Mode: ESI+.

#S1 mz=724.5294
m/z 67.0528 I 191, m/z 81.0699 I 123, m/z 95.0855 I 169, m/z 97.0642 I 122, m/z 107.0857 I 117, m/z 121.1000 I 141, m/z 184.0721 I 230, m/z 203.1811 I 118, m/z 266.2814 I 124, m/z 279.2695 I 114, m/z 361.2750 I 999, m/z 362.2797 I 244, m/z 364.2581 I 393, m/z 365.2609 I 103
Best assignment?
Ion formula C41H75NO7P+; adduct and structure open. Confidence 1.00. It comes off at 20.4 min.
Fragment ions: 81.0699 C6H9+ | 95.0855 C7H11+ | 97.0642 C6H9O+ | 107.0857 C8H11+ | 184.0721 C5H15NO4P+ | 279.2695 C19H35O+ | 361.2750 C23H37O3+ | 364.2581 C22H36O4+•

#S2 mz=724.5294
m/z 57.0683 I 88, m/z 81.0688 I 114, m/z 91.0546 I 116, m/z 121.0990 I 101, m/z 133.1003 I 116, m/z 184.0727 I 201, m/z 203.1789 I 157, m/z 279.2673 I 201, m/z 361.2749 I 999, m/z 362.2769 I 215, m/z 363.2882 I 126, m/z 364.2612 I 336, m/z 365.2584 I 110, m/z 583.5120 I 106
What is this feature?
Ion formula C41H75NO7P+; adduct and structure open. Confidence 1.00. It comes off at 20.9 min.
Fragment ions: 81.0688 C6H9+ | 91.0546 C7H7+ | 133.1003 C10H13+ | 184.0727 C5H15NO4P+ | 203.1789 C15H23+ | 279.2673 C19H35O+ | 361.2749 C23H37O3+ | 363.2882 C23H39O3+

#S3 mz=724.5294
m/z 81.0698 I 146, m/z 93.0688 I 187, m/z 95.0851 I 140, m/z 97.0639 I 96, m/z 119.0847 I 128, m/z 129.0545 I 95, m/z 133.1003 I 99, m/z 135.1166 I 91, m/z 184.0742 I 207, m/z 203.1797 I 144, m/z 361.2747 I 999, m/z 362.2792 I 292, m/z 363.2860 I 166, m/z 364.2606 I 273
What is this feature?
Ion formula C41H75NO7P+; adduct and structure open. Confidence 1.00. It comes off at 20.9 min.
Fragment ions: 81.0698 C6H9+ | 93.0688 C7H9+ | 95.0851 C7H11+ | 97.0639 C6H9O+ | 119.0847 C9H11+ | 129.0545 C6H9O3+ | 133.1003 C10H13+ | 135.1166 C10H15+ | 203.1797 C15H23+ | 361.2747 C23H37O3+ | 364.2606 C18H39NO4P+

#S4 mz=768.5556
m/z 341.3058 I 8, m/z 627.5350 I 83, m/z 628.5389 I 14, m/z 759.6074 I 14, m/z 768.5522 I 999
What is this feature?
Ion formula C43H79NO8P+; adduct and structure open. Confidence 0.99. It comes off at 21.5 min.
Fragment ions: 341.3058 C21H41O3+ | 627.5350 C41H71O4+ | 768.5522 precursor

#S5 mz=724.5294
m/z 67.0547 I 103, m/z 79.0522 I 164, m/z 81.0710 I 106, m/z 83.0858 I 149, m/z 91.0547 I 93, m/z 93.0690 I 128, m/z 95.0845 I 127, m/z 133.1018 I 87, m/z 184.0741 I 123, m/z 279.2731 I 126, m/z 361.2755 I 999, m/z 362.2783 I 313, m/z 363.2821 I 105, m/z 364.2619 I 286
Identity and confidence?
Ion formula C41H75NO7P+; adduct and structure open. Confidence 0.99. It comes off at 21.9 min.
Fragment ions: 67.0547 C5H7+ | 83.0858 C6H11+ | 91.0547 C7H7+ | 93.0690 C7H9+ | 95.0845 C7H11+ | 133.1018 C10H13+ | 184.0741 C5H15NO4P+

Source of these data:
Sample origin: Homo sapiens
Instrument: 6545 Q-TOF LC/MS
Preparation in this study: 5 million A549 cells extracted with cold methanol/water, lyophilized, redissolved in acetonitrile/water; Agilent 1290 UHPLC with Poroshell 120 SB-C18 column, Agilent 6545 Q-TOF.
Run details: material: lung cancer cell lysate; strain: A549
Dataset: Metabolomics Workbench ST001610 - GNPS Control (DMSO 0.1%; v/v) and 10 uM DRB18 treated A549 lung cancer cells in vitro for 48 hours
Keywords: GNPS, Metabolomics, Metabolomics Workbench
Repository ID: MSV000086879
